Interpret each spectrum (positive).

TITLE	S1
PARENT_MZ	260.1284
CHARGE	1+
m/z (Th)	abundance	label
68.049	8	C4H6N+ loss of C11H12O3
96.044	13	C5H6NO+ loss of C10H12O2
131.049	7	C9H7O+ loss of C6H11NO2
148.052	20	C9H8O2+•
163.075	23	C10H11O2+ loss of C5H7NO
191.070	100	C11H11O3+ loss of C4H7N
-> C15H18NO3+; most likely C15H17NO3 as [M+H]+. No structure assigned. Likely class: Cinnamic acids and derivatives. (p = 0.96). Elutes at 8.5 min.
Possible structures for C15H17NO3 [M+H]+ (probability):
  COc1ccc(C=CC(=O)N2CC=CC2)cc1OC (in silico): 0.12
  other: 0.88

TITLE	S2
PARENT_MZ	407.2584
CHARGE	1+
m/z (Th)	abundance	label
81.070	40	C6H9+
93.070	64	C7H9+
95.049	99	C6H7O+
105.070	94	C8H9+
107.085	58	C8H11+
109.065	34	C7H9O+
119.086	67	C9H11+
121.065	34	C8H9O+
121.101	32	C9H13+
123.080	36	C8H11O+
131.085	56	C10H11+
133.101	40	C10H13+
135.080	33	C9H11O+
143.086	59	C11H11+
145.101	100	C11H13+
147.081	40	C10H11O+
149.096	34	C10H13O+
151.075	72	C9H11O2+
157.101	80	C12H13+
159.117	71	C12H15+
161.096	37	C11H13O+
165.091	61	C10H13O2+
169.101	45	C13H13+
171.117	58	C13H15+
177.091	37	C11H13O2+
189.128	32	C13H17O+
199.112	47	C14H15O+
209.133	33	C16H17+ loss of C11H18O3
-> Ion formula probably C27H35O3+. (p = 0.84). Elutes at 8.5 min.

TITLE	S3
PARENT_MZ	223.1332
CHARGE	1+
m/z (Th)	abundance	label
57.070	100	C4H9+ loss of C9H10O3
68.997	16	C3HO2+ loss of C10H18O
69.070	11	C5H9+ loss of C8H10O3
79.054	5	C6H7+ loss of C7H12O3
81.070	38	C6H9+ loss of C7H10O3
93.069	4	C7H9+ loss of C6H10O3
97.065	7	C6H9O+ loss of C7H10O2
107.085	5	C8H11+ loss of C5H8O3
119.085	4	C9H11+ loss of C4H8O3
135.044	5	C8H7O2+ loss of C5H12O
149.060	7	C9H9O2+ loss of C4H10O
159.116	6	C12H15+ loss of CH2O2 + H2O
177.128	7	C12H17O+ loss of CH2O2
-> Ion formula C13H19O3+; adduct and structure open. (p = 1.00). Elutes at 8.5 min.

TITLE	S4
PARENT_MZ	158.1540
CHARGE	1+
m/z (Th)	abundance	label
57.070	100	C4H9+ loss of C5H11NO
74.937	17
75.935	9
78.997	19
92.948	6
93.946	5
97.007	33
102.091	50	C5H12NO+ loss of C4H8
106.992	4
158.154	9	C9H20NO+ precursor
-> C9H20NO+; most likely C9H19NO as [M+H]+. No structure assigned. (p = 0.95). Elutes at 8.5 min.
Possible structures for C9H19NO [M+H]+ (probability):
  N,N-dibutylformamide, CCCCN(C=O)CCCC: 0.36
  other: 0.64

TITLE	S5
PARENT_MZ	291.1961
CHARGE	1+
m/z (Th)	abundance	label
79.054	5	C6H7+
81.070	6	C6H9+
83.085	5	C6H11+
93.070	13	C7H9+ loss of C11H18O3
95.085	14	C7H11+ loss of C11H16O3
97.065	5	C6H9O+ loss of C12H18O2
105.070	6	C8H9+ loss of C10H18O3
107.049	15	C7H7O+ loss of C11H20O2
107.086	11	C8H11+ loss of C10H16O3
109.065	8	C7H9O+ loss of C11H18O2
111.080	47	C7H11O+ loss of C11H16O2
119.086	8	C9H11+ loss of C9H16O3
121.101	7	C9H13+ loss of C9H14O3
123.080	31	C8H11O+ loss of C10H16O2
131.086	5	C10H11+ loss of C8H16O3
133.101	9	C10H13+ loss of C8H14O3
135.080	4	C9H11O+ loss of C9H16O2
145.101	6	C11H13+ loss of C7H14O3
147.117	5	C11H15+ loss of C7H12O3
149.096	7	C10H13O+ loss of C8H14O2
151.076	100	C9H11O2+ loss of C9H16O
157.101	4	C12H13+ loss of C6H14O3
173.133	6	C13H17+ loss of C5H10O3
175.112	4	C12H15O+ loss of C6H12O2
189.128	22	C13H17O+ loss of C5H10O2
191.143	13	C13H19O+ loss of C5H8O2
207.138	33	C13H19O2+ loss of C5H8O
233.154	6	C15H21O2+ loss of C3H6O
-> Ion formula C18H27O3+; adduct and structure open. (p = 0.97). Elutes at 8.6 min.

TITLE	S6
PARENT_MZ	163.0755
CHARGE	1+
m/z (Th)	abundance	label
55.018	6	C3H3O+ loss of C7H8O
55.935	8
79.054	51	C6H7+ loss of C4H4O2
80.931	23
80.945	15
91.055	8	C7H7+ loss of C3H4O2
95.049	14	C6H7O+ loss of C4H4O
98.941	11
98.956	34
103.055	25	C8H7+ loss of C2H4O2
105.034	6	C7H5O+ loss of C3H6O
105.070	100	C8H9+ loss of C2H2O2
116.967	52
133.065	18	C9H9O+ loss of CH2O
135.045	30	C8H7O2+ loss of C2H4
139.982	6
-> Ion formula C10H11O2+; adduct and structure open. (p = 1.00). Elutes at 8.6 min.
Possible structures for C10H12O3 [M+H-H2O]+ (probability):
  1-(3,4-Methylenedioxyphenyl)-propane-1-ol, CCC(O)c1ccc2c(c1)OCO2: 0.18
  other: 0.82

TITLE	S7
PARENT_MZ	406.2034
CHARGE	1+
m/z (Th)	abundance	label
94.065	17	C6H8N+
119.060	12	C7H7N2+
195.092	19	C13H11N2+
212.118	100	C13H14N3+ loss of C13H10N2
313.145	6	C20H17N4+ loss of C6H7N
-> Ion formula C26H24N5+; adduct and structure open. Likely class: Benzene and substituted derivatives. (p = 0.98). Elutes at 8.7 min.

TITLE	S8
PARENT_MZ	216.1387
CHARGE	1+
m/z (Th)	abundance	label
69.070	6	C5H9+ loss of C9H9NO
84.044	53	C4H6NO+ loss of C10H12
86.096	19	C5H12N+ loss of C9H6O
103.054	25	C8H7+ loss of C6H11NO
105.070	10	C8H9+ loss of C6H9NO
112.076	4
131.049	100	C9H7O+ loss of C5H11N
133.930	5
-> C14H18NO+; most likely C14H17NO as [M+H]+. No structure assigned. Likely class: Cinnamic acids and derivatives. (p = 0.93). Elutes at 8.8 min.
Possible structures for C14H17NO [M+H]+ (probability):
  N-Cinnamoylpiperidine, O=C(C=Cc1ccccc1)N1CCCCC1: 0.52
  C=CCCCNC(=O)C=Cc1ccccc1 (in silico): 0.03
  other: 0.45

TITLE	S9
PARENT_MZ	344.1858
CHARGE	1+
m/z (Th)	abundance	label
67.054	4	C5H7+
69.070	4	C5H9+
72.081	36	C4H10N+
79.054	4
81.070	8	C6H9+
84.081	5	C5H10N+
89.060	8
95.085	4	C7H11+
109.101	3
123.044	5	C7H7O2+
135.044	100	C8H7O2+
137.059	4	C8H9O2+
149.060	9	C9H9O2+ loss of C11H17NO2
152.107	10	C9H14NO+ loss of C11H12O3
161.059	12	C10H9O2+ loss of C10H17NO2
163.075	4	C10H11O2+ loss of C10H15NO2
173.060	7	C11H9O2+ loss of C9H17NO2
175.076	6
201.092	4	C13H13O2+ loss of C7H13NO2
215.107	5	C14H15O2+ loss of C6H11NO2
227.109	4
-> Ion formula C20H26NO4+; adduct and structure open. Likely class: Benzodioxoles. (p = 0.99). Elutes at 8.9 min.

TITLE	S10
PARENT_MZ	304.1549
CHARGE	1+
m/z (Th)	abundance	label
110.060	8	C6H8NO+ loss of C11H14O3
162.068	9
177.055	7	C10H9O3+ loss of C7H13NO
178.062	9
180.889	42
190.063	42	C11H10O3+•
191.034	11	C10H7O4+ loss of C7H15N
193.086	37	C11H13O3+ loss of C6H9NO
198.898	8
206.058	11	C11H10O4+•
208.883	56
221.081	100	C12H13O4+ loss of C5H9N
226.894	81
-> Ion formula C17H22NO4+; adduct and structure open. Likely class: Cinnamic acids and derivatives. (p = 1.00). Elutes at 9.0 min.

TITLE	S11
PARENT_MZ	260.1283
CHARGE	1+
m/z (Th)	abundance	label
55.018	10	C3H3O+
82.029	100	C4H4NO+ loss of C11H14O2
83.013	18	C4H3O2+ loss of C11H15NO
91.054	6	C7H7+ loss of C8H11NO3
100.039	47	C4H6NO2+ loss of C11H12O
105.070	72	C8H9+ loss of C7H9NO3
128.071	13	C6H10NO2+ loss of C9H8O
133.065	20	C9H9O+ loss of C6H9NO2
168.081	7	C12H10N+ loss of C3H8O3
169.065	5	C12H9O+ loss of C3H9NO2
196.076	8	C13H10NO+ loss of C2H8O2
-> C15H18NO3+; most likely C15H17NO3 as [M+H]+. No structure assigned. (p = 0.85). Elutes at 9.3 min.
Possible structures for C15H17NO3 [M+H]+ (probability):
  2-ethoxy-1-(3-phenylpropanoyl)-2H-pyrrol-5-one, CCOC1C=CC(=O)N1C(=O)CCc1ccccc1: 0.10
  other: 0.90

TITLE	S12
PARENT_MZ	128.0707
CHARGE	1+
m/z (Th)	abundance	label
55.018	100	C3H3O+ loss of C3H7NO
55.054	4	C4H7+ loss of C2H3NO2
72.044	4
82.028	16	C4H4NO+ loss of C2H6O
83.013	93	C4H3O2+ loss of C2H7N
100.039	11	C4H6NO2+ loss of C2H4
-> Ion formula C6H10NO2+; adduct and structure open. (p = 1.00). Elutes at 9.4 min.

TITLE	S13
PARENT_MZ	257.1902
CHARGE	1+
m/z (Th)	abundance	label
55.054	8	C4H7+
67.054	10	C5H7+ loss of C13H18O
69.070	8	C5H9+ loss of C13H16O
79.054	11	C6H7+ loss of C12H18O
81.070	10	C6H9+ loss of C12H16O
91.054	11	C7H7+ loss of C11H18O
93.070	23	C7H9+ loss of C11H16O
95.049	6	C6H7O+ loss of C12H18
95.085	14	C7H11+ loss of C11H14O
105.070	29	C8H9+ loss of C10H16O
107.085	24	C8H11+ loss of C10H14O
109.065	11	C7H9O+ loss of C11H16
109.101	11	C8H13+ loss of C10H12O
117.070	7	C9H9+ loss of C9H16O
119.085	25	C9H11+ loss of C9H14O
121.101	100	C9H13+ loss of C9H12O
131.086	14	C10H11+ loss of C8H14O
133.101	11	C10H13+ loss of C8H12O
135.080	15	C9H11O+ loss of C9H14
143.086	16	C11H11+ loss of C7H14O
145.101	19	C11H13+ loss of C7H12O
157.101	25	C12H13+ loss of C6H12O
159.117	21	C12H15+ loss of C6H10O
169.101	8	C13H13+ loss of C5H12O
171.117	11	C13H15+ loss of C5H10O
173.133	21	C13H17+ loss of C5H8O
183.117	7	C14H15+ loss of C4H10O
199.148	17	C15H19+ loss of C3H6O
-> Ion formula C18H25O+; adduct and structure open. Likely class: Prenol lipids. (p = 1.00). Elutes at 9.4 min.

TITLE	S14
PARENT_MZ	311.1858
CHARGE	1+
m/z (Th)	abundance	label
83.049	3
111.044	14	C6H7O2+
125.060	4
153.054	15	C8H9O3+ loss of C9H18O2
181.050	5	C9H9O4+ loss of C8H18O
181.122	6	C11H17O2+ loss of C6H10O3
191.107	8	C12H15O2+ loss of C5H12O3
209.117	100	C12H17O3+ loss of C5H10O2
237.113	7	C13H17O4+ loss of C4H10O
-> Ion formula C17H27O5+; adduct and structure open. (p = 0.97). Elutes at 9.6 min.

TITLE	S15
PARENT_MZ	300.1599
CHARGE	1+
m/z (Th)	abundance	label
72.081	8	C4H10N+
98.060	11	C5H8NO+
103.054	29	C8H7+ loss of C10H15NO3
124.076	16	C7H10NO+ loss of C11H12O2
131.049	100	C9H7O+ loss of C9H15NO2
135.044	6	C8H7O2+ loss of C10H15NO
161.060	23	C10H9O2+ loss of C8H13NO
-> C18H22NO3+; most likely C18H21NO3 as [M+H]+. No structure assigned. Likely class: Benzodioxoles. (p = 0.97). Elutes at 9.6 min.

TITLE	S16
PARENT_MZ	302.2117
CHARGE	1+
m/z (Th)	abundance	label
70.065	5	C4H8N+
72.081	80	C4H10N+
98.060	9	C5H8NO+
107.049	100	C7H7O+ loss of C12H21NO
133.065	15	C9H9O+ loss of C10H19NO
145.064	4
147.080	6	C10H11O+ loss of C9H17NO
302.212	13	C19H28NO2+ precursor
-> Ion formula C19H28NO2+; adduct and structure open. (p = 1.00). Elutes at 9.7 min.

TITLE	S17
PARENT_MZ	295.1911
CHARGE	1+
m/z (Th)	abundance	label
57.033	17	C3H5O+
57.070	100	C4H9+
73.028	22	C3H5O2+
81.070	4
83.049	9	C5H7O+
83.085	20	C6H11+
85.028	95	C4H5O2+
95.085	7	C7H11+
101.023	76	C4H5O3+ loss of C13H22O
109.101	4
119.085	13	C9H11+ loss of C8H16O4
121.101	16	C9H13+ loss of C8H14O4
123.044	3
123.080	5	C8H11O+ loss of C9H16O3
133.101	28	C10H13+ loss of C7H14O4
137.060	25	C8H9O2+ loss of C9H18O2
137.096	7	C9H13O+ loss of C8H14O3
139.112	33	C9H15O+ loss of C8H12O3
147.117	8	C11H15+ loss of C6H12O4
151.112	4
157.101	4	C12H13+ loss of C5H14O4
161.096	17	C11H13O+ loss of C6H14O3
165.055	20	C9H9O3+ loss of C8H18O
175.112	52	C12H15O+ loss of C5H12O3
179.107	7	C11H15O2+ loss of C6H12O2
193.122	26	C12H17O2+ loss of C5H10O2
203.107	6
221.118	24	C13H17O3+ loss of C4H10O
-> Ion formula C17H27O4+; adduct and structure open. (p = 1.00). Elutes at 10.1 min.

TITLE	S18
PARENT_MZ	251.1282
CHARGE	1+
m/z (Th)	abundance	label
57.070	100	C4H9+ loss of C10H10O4
68.997	14	C3HO2+ loss of C11H18O2
69.070	15	C5H9+ loss of C9H10O4
79.054	5	C6H7+ loss of C8H12O4
81.070	35	C6H9+ loss of C8H10O4
93.070	5	C7H9+ loss of C7H10O4
97.065	17	C6H9O+ loss of C8H10O3
105.070	3
107.049	3
107.085	5	C8H11+ loss of C6H8O4
119.085	4
121.065	4
135.044	5	C8H7O2+ loss of C6H12O2
135.117	3
149.060	10	C9H9O2+ loss of C5H10O2
149.132	3
159.117	8	C12H15+ loss of C2H4O4
177.128	10	C12H17O+ loss of C2H2O3
-> C14H19O4+; most likely C14H18O4 as [M+H]+. No structure assigned. (p = 0.99). Elutes at 10.3 min.
Possible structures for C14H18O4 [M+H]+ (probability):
  3,6-ditert-butylfuro[3,2-b]furan-2,5-dione, CC(C)(C)C1=C2OC(=O)C(C(C)(C)C)=C2OC1=O: 0.10
  1,4-ditert-butylfuro[3,4-c]furan-3,6-dione, CC(C)(C)C1=C2C(=O)OC(C(C)(C)C)=C2C(=O)O1: 0.07
  C=CC1(C)COC(=O)C12OC(C(C)CC)=CC2=O: 0.06
  other: 0.77

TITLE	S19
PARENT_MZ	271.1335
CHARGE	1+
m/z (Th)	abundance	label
56.926	4
119.085	4	C9H11+ loss of C8H8O3
147.080	22	C10H11O+ loss of C7H8O2
147.092	4
150.141	4
182.109	17	C14H14+•
187.111	5	C13H15O+ loss of C4H4O2
197.133	36	C15H17+ loss of C2H2O3
201.091	47	C13H13O2+ loss of C4H6O
201.127	18	C14H17O+ loss of C3H2O2
207.117	13	C16H15+ loss of CH2O2 + H2O
210.104	15	C15H14O+•
225.128	100	C16H17O+ loss of CH2O2
229.087	36
243.138	6	C16H19O2+ loss of CO
253.123	87	C17H17O2+ loss of H2O
256.110	9
271.133	23	C17H19O3+ precursor
-> Ion formula C17H19O3+; adduct and structure open. (p = 0.99). Elutes at 10.4 min.

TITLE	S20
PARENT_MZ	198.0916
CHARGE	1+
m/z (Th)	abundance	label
53.939	12
68.049	7	C4H6N+ loss of C9H6O
74.937	10
92.049	7	C6H6N+ loss of C7H6O
92.948	5
103.054	100	C8H7+ loss of C5H5NO
115.964	9
131.049	87	C9H7O+ loss of C4H5N
-> Ion formula C13H12NO+; adduct and structure open. (p = 0.97). Elutes at 10.4 min.

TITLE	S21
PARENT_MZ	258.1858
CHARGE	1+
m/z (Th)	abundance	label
55.054	4	C4H7+
67.054	4
70.065	5	C4H8N+ loss of C13H16O
72.081	46	C4H10N+ loss of C13H14O
81.070	10	C6H9+ loss of C11H15NO
91.054	100	C7H7+ loss of C10H17NO
98.060	13	C5H8NO+ loss of C12H16
117.070	10	C9H9+ loss of C8H15NO
124.076	6	C7H10NO+ loss of C10H14
126.091	5	C7H12NO+ loss of C10H12
143.086	5	C11H11+ loss of C6H13NO
258.186	13	C17H24NO+ precursor
-> Ion formula C17H24NO+; adduct and structure open. (p = 0.98). Elutes at 10.5 min.

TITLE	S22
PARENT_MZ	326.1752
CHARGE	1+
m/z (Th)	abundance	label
70.065	12	C4H8N+
72.081	5	C4H10N+
98.060	100	C5H8NO+
103.054	16	C8H7+
124.076	6	C7H10NO+
131.049	65	C9H7O+ loss of C11H17NO2
135.044	3
137.084	3
150.091	13	C9H12NO+ loss of C11H12O2
161.060	19	C10H9O2+ loss of C10H15NO
165.115	27	C10H15NO+•
-> Ion formula C20H24NO3+; adduct and structure open. Likely class: Benzodioxoles. (p = 1.00). Elutes at 10.7 min.

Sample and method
Organism: Piper
MS platform: Orbitrap ID-X
Preparation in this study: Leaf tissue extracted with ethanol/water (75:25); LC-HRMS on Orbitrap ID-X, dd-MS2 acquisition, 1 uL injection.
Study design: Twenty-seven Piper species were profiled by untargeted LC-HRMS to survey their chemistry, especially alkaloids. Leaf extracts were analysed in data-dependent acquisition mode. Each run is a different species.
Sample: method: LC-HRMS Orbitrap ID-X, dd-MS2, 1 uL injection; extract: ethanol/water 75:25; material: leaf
Data set: Piper Plants LC-HRMS Screening
Tags: Piper, Plants, DDA Acquisition, Alkaloids
Accession: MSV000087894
